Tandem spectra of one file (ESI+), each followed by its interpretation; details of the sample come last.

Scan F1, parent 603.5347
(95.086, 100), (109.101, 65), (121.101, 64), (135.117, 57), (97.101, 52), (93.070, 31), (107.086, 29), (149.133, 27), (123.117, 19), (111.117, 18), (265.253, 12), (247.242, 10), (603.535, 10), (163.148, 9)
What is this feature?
Likely formula C39H72O5 ([M+H-H2O]+, ion C39H71O4+). Estimated probability 0.96. Retention time: 60.4 min.
Assigned peaks: 603.535 C39H71O4+ (precursor); 265.253 C18H33O+; 247.242 C18H31+; 163.148 C12H19+; 149.133 C11H17+; 135.117 C10H15+; 123.117 C9H15+; 121.101 C9H13+; 111.117 C8H15+; 109.101 C8H13+; 107.086 C8H11+; 97.101 C7H13+; 95.086 C7H11+; 93.070 C7H9+

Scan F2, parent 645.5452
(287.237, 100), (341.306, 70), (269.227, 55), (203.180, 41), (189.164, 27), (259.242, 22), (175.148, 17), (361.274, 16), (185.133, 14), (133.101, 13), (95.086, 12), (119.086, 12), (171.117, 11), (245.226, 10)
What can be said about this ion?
Likely formula C41H72O5 ([M+H]+, ion C41H73O5+). Class: Glycerolipids. Estimated probability 1.00. Retention time: 60.5 min.
Assigned peaks: 361.274 C23H37O3+; 341.306 C21H41O3+; 287.237 C20H31O+; 269.227 C20H29+; 259.242 C19H31+; 245.226 C18H29+; 203.180 C15H23+; 189.164 C14H21+; 185.133 C14H17+; 175.148 C13H19+; 171.117 C13H15+; 133.101 C10H13+; 119.086 C9H11+; 95.086 C7H11+

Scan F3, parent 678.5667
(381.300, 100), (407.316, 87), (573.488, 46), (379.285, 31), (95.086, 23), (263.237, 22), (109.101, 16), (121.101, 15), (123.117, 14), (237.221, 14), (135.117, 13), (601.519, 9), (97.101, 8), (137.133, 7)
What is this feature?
Likely formula C41H72O6 ([M+NH4]+, ion C41H76NO6+). Class: Glycerolipids. Estimated probability 0.98. Retention time: 60.5 min.
Assigned peaks: 601.519 C39H69O4+ loss of C2H7NO2; 573.488 C37H65O4+; 407.316 C25H43O4+; 381.300 C23H41O4+; 379.285 C23H39O4+; 263.237 C18H31O+; 237.221 C16H29O+; 137.133 C10H17+; 135.117 C10H15+; 123.117 C9H15+; 121.101 C9H13+; 109.101 C8H13+; 97.101 C7H13+; 95.086 C7H11+

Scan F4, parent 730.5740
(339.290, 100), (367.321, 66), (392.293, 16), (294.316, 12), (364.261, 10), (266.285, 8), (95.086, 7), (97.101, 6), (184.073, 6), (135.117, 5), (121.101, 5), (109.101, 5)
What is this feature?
The ion is C41H81NO7P+. Estimated probability 0.99. Retention time: 60.9 min.
Assigned peaks: 392.293 C20H43NO4P+; 367.321 C23H43O3+; 364.261 C18H39NO4P+; 339.290 C21H39O3+; 294.316 C20H40N+; 266.285 C18H36N+; 184.073 C5H15NO4P+; 135.117 C10H15+; 121.101 C9H13+; 109.101 C8H13+; 97.101 C7H13+; 95.086 C7H11+

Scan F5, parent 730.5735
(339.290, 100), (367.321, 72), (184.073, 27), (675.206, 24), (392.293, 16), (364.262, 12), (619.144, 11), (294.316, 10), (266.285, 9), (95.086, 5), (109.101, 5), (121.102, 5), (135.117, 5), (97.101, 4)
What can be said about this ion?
The ion is C41H81NO7P+. Class: Glycerophospholipids. Estimated probability 0.99. Retention time: 62.0 min.
Assigned peaks: 392.293 C20H43NO4P+; 367.321 C23H43O3+; 364.262 C18H39NO4P+; 339.290 C21H39O3+; 294.316 C20H40N+; 266.285 C18H36N+; 184.073 C5H15NO4P+; 135.117 C10H15+; 121.102 C9H13+; 109.101 C8H13+; 97.101 C7H13+; 95.086 C7H11+

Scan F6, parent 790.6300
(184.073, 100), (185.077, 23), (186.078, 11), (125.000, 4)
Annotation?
phosphatidylcholine; PC 36:0; C44H88NO8P; [M+H]+. Retention time: 62.0 min.
Assigned peaks: 184.073 C5H15NO4P+; 125.000 C2H6O4P+

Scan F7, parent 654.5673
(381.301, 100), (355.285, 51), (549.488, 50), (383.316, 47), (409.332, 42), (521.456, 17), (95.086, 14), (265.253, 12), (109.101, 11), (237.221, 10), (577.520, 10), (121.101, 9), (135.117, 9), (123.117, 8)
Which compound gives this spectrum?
[M+NH4]+ of TG 36:1, C39H72O6 (rule-based lipid annotation). Sum composition; the individual chains are not resolved. Retention time: 62.0 min.
Assigned peaks: 577.520 C37H69O4+ loss of C2H7NO2; 549.488 C35H65O4+; 521.456 C33H61O4+; 409.332 C25H45O4+; 383.316 C23H43O4+; 381.301 C23H41O4+; 355.285 C21H39O4+; 265.253 C18H33O+; 237.221 C16H29O+; 135.117 C10H15+; 123.117 C9H15+; 121.101 C9H13+; 109.101 C8H13+; 95.086 C7H11+

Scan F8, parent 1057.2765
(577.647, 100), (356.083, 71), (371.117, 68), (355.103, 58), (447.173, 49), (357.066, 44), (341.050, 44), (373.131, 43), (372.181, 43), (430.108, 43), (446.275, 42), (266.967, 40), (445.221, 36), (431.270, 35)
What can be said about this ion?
Not annotated. Retention time: 62.2 min.

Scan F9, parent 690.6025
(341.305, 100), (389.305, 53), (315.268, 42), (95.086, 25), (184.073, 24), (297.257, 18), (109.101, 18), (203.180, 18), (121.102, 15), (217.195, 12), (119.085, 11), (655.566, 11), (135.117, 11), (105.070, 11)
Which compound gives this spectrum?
Head-group and chain ions give diacylglycerol: DG 18:0_22:4, C43H76O5, [M+NH4]+. Retention time: 62.4 min.
Assigned peaks: 655.566 C43H75O4+ loss of H2O + NH3; 389.305 C25H41O3+; 341.305 C21H41O3+; 315.268 C22H35O+; 297.257 C22H33+; 217.195 C16H25+; 203.180 C15H23+; 135.117 C10H15+; 121.102 C9H13+; 119.085 C9H11+; 109.101 C8H13+; 105.070 C8H9+; 95.086 C7H11+

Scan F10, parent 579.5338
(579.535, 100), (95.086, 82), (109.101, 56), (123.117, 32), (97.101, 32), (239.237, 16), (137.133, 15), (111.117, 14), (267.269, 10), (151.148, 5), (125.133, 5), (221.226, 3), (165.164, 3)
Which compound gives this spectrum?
The ion is C37H71O4+. Class: Glycerolipids. Estimated probability 1.00. Retention time: 62.4 min.
Assigned peaks: 579.535 C37H71O4+ (precursor); 267.269 C18H35O+; 239.237 C16H31O+; 221.226 C16H29+; 165.164 C12H21+; 151.148 C11H19+; 137.133 C10H17+; 125.133 C9H17+; 123.117 C9H15+; 111.117 C8H15+; 109.101 C8H13+; 97.101 C7H13+; 95.086 C7H11+

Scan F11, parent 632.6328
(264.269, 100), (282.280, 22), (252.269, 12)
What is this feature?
Level 3: Cer 18:1;O2/24:0 | C42H83NO3 | [M+H-H2O]+. Retention time: 62.8 min.
Assigned peaks: 282.280 C18H36NO+; 264.269 C18H34N+; 252.269 C17H34N+

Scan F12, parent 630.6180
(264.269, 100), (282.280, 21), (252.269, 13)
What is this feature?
Likely formula C42H81NO3 ([M+H-H2O]+, ion C42H80NO2+). Estimated probability 1.00. Retention time: 62.9 min.
Assigned peaks: 282.280 C18H36NO+; 264.269 C18H34N+; 252.269 C17H34N+

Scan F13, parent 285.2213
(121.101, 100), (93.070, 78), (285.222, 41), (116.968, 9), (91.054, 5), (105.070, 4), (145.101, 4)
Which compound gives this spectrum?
The ion is C20H29O+. Estimated probability 0.99. Retention time: 62.9 min.
Assigned peaks: 285.222 C20H29O+ (precursor); 145.101 C11H13+; 121.101 C9H13+; 105.070 C8H9+; 93.070 C7H9+; 91.054 C7H7+

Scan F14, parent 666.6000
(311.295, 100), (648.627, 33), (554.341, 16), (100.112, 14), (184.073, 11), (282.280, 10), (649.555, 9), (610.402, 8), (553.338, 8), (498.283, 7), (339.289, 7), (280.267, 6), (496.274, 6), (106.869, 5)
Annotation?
Ion formula probably C41H80NO5+. Retention time: 62.9 min.
Assigned peaks: 339.289 C21H39O3+; 311.295 C20H39O2+; 282.280 C18H36NO+; 184.073 C9H12O4+•

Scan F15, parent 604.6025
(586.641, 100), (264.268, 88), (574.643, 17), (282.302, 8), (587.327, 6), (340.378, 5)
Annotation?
Head-group and chain ions give ceramide: Cer 18:1;O2/22:0, C40H79NO3, [M+H-H2O]+. Retention time: 63.0 min.

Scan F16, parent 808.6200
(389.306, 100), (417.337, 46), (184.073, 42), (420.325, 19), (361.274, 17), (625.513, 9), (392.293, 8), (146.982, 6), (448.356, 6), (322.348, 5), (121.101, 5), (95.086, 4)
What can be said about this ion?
The ion is C47H87NO7P+. Estimated probability 1.00. Retention time: 63.2 min.
Assigned peaks: 448.356 C24H51NO4P+; 420.325 C22H47NO4P+; 417.337 C27H45O3+; 392.293 C20H43NO4P+; 389.306 C25H41O3+; 361.274 C23H37O3+; 322.348 C22H44N+; 184.073 C5H15NO4P+; 121.101 C9H13+; 95.086 C7H11+

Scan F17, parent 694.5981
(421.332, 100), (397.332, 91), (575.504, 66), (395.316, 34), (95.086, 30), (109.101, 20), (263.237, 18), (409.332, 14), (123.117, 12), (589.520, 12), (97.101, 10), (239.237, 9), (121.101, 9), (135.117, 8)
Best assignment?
Likely formula C42H76O6 ([M+NH4]+, ion C42H80NO6+). Estimated probability 0.97. Retention time: 63.6 min.
Assigned peaks: 589.520 C38H69O4+; 575.504 C37H67O4+; 421.332 C26H45O4+; 409.332 C25H45O4+; 397.332 C24H45O4+; 395.316 C24H43O4+; 263.237 C18H31O+; 239.237 C16H31O+; 135.117 C10H15+; 123.117 C9H15+; 121.101 C9H13+; 109.101 C8H13+; 97.101 C7H13+; 95.086 C7H11+

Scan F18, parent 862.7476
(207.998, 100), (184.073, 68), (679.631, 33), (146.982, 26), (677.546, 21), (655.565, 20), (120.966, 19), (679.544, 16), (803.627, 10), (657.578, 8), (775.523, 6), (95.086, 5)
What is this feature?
Unknown. Retention time: 63.9 min.

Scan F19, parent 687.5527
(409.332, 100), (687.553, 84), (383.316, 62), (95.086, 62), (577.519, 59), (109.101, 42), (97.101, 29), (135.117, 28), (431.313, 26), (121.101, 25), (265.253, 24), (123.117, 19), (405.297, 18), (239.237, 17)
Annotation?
Likely formula C41H76O6 ([M+Na]+, ion C41H76NaO6+). Estimated probability 0.95. Retention time: 64.2 min.
Assigned peaks: 687.553 C41H76NaO6+ (precursor); 431.313 C25H44NaO4+; 409.332 C25H45O4+; 405.297 C23H42NaO4+; 383.316 C23H43O4+; 265.253 C18H33O+; 239.237 C16H31O+; 135.117 C10H15+; 123.117 C9H15+; 121.101 C9H13+; 109.101 C8H13+; 97.101 C7H13+; 95.086 C7H11+

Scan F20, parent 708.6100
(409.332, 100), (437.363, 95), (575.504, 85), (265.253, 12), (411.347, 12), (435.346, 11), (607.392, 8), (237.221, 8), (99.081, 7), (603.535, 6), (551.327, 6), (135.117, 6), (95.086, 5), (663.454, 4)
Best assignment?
Lipid: TG 40:2 (C43H78O6, [M+NH4]+). Sum composition; the individual chains are not resolved. Retention time: 64.2 min.
Assigned peaks: 603.535 C39H71O4+; 575.504 C37H67O4+; 437.363 C27H49O4+; 435.346 C27H47O4+; 411.347 C25H47O4+; 409.332 C25H45O4+; 265.253 C18H33O+; 237.221 C16H29O+; 135.117 C10H15+; 99.081 C6H11O+; 95.086 C7H11+

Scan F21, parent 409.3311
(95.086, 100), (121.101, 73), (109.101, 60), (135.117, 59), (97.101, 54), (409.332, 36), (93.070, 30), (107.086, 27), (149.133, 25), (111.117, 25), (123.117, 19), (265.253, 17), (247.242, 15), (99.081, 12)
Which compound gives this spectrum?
The ion is C25H45O4+. May be an in-source fragment. Estimated probability 1.00. Retention time: 64.3 min.
Assigned peaks: 409.332 C25H45O4+ (precursor); 265.253 C18H33O+; 247.242 C18H31+; 149.133 C11H17+; 135.117 C10H15+; 123.117 C9H15+; 121.101 C9H13+; 111.117 C8H15+; 109.101 C8H13+; 107.086 C8H11+; 99.081 C6H11O+; 97.101 C7H13+; 95.086 C7H11+; 93.070 C7H9+

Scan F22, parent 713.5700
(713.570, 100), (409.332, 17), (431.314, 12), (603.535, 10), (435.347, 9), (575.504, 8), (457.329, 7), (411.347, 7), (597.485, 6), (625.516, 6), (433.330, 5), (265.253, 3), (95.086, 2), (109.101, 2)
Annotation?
Ion formula probably C43H78NaO6+. Retention time: 64.4 min.
Assigned peaks: 713.570 C43H78NaO6+ (precursor); 625.516 C39H70NaO4+ loss of C4H8O2; 597.485 C37H66NaO4+; 457.329 C27H46NaO4+; 433.330 C25H46NaO4+; 431.314 C25H44NaO4+; 411.347 C25H47O4+; 409.332 C25H45O4+; 265.253 C18H33O+; 109.101 C8H13+; 95.086 C7H11+

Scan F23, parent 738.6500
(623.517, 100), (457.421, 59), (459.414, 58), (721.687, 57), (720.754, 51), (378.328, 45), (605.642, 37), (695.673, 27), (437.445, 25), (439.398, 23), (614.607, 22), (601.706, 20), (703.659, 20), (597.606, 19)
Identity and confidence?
No annotation. Retention time: 64.5 min.

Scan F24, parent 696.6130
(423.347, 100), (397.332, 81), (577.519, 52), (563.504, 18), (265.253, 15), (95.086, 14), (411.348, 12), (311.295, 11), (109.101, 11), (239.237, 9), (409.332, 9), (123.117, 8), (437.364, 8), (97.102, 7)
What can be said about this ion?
[M+NH4]+ of TG 39:1, C42H78O6 (rule-based lipid annotation). Sum composition; the individual chains are not resolved. Retention time: 64.9 min.
Assigned peaks: 577.519 C37H69O4+; 563.504 C36H67O4+; 437.364 C27H49O4+; 423.347 C26H47O4+; 411.348 C25H47O4+; 409.332 C25H45O4+; 397.332 C24H45O4+; 311.295 C20H39O2+; 265.253 C18H33O+; 239.237 C16H31O+; 123.117 C9H15+; 109.101 C8H13+; 97.102 C7H13+; 95.086 C7H11+

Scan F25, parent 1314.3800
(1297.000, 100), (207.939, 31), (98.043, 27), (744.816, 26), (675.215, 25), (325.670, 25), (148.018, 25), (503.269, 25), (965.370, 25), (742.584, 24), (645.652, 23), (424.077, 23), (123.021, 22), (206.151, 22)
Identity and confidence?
Unassigned. Retention time: 65.3 min.

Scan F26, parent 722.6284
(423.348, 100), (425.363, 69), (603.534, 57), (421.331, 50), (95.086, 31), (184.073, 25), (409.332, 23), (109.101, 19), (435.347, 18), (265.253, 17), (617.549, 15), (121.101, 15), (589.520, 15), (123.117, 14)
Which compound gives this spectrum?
[M+NH4]+ of TG 41:2, C44H80O6 (rule-based lipid annotation). Only the total of carbons and double bonds is known. Retention time: 65.4 min.
Assigned peaks: 617.549 C40H73O4+; 603.534 C39H71O4+; 589.520 C38H69O4+; 435.347 C27H47O4+; 425.363 C26H49O4+; 423.348 C26H47O4+; 421.331 C26H45O4+; 409.332 C25H45O4+; 265.253 C18H33O+; 123.117 C9H15+; 121.101 C9H13+; 109.101 C8H13+; 95.086 C7H11+

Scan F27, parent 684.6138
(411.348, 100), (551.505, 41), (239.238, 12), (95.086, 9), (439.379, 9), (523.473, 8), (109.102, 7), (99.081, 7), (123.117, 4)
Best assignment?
triacylglycerol; TG 38:0; C41H78O6; [M+NH4]+. Retention time: 65.5 min.
Assigned peaks: 551.505 C35H67O4+; 523.473 C33H63O4+; 439.379 C27H51O4+; 411.348 C25H47O4+; 239.238 C16H31O+; 123.117 C9H15+; 109.102 C8H13+; 99.081 C6H11O+; 95.086 C7H11+

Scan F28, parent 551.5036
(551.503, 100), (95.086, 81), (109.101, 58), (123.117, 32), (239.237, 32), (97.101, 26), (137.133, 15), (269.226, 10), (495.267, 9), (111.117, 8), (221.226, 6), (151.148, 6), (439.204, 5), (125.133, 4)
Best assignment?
The ion is C35H67O4+. Estimated probability 1.00. Retention time: 65.7 min.
Assigned peaks: 551.503 C35H67O4+ (precursor); 269.226 C20H29+; 239.237 C16H31O+; 221.226 C16H29+; 151.148 C11H19+; 137.133 C10H17+; 125.133 C9H17+; 123.117 C9H15+; 111.117 C8H15+; 109.101 C8H13+; 97.101 C7H13+; 95.086 C7H11+

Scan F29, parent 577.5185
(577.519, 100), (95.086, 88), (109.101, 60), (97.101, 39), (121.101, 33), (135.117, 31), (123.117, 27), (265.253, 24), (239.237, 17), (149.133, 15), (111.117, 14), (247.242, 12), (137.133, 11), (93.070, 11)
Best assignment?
The ion is C37H69O4+. Estimated probability 1.00. Retention time: 65.8 min.
Assigned peaks: 577.519 C37H69O4+ (precursor); 265.253 C18H33O+; 247.242 C18H31+; 239.237 C16H31O+; 149.133 C11H17+; 137.133 C10H17+; 135.117 C10H15+; 123.117 C9H15+; 121.101 C9H13+; 111.117 C8H15+; 109.101 C8H13+; 97.101 C7H13+; 95.086 C7H11+; 93.070 C7H9+

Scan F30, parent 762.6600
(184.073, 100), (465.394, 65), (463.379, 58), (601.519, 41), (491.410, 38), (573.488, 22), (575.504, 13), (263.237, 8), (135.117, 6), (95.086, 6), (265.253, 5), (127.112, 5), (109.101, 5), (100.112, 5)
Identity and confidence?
Lipid: TG 44:3 (C47H84O6, [M+NH4]+). Sum composition; the individual chains are not resolved. Retention time: 66.0 min.
Assigned peaks: 601.519 C39H69O4+; 575.504 C37H67O4+; 573.488 C37H65O4+; 491.410 C31H55O4+; 465.394 C29H53O4+; 463.379 C29H51O4+; 265.253 C18H33O+; 263.237 C18H31O+; 135.117 C10H15+; 127.112 C8H15O+; 109.101 C8H13+; 100.112 C6H14N+; 95.086 C7H11+

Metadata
Organism or sample type: Mus musculus
Acquired on: LTQ Orbitrap Velos
Preparation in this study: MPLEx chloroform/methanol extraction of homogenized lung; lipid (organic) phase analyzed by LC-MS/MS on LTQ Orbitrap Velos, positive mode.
This injection: material: lung; time: 2 days; method: lipidomics LC-MS/MS positive mode, LTQ Orbitrap Velos
Study: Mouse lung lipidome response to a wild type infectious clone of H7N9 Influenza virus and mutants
Tags: omics, lipidomics, H7N9
MassIVE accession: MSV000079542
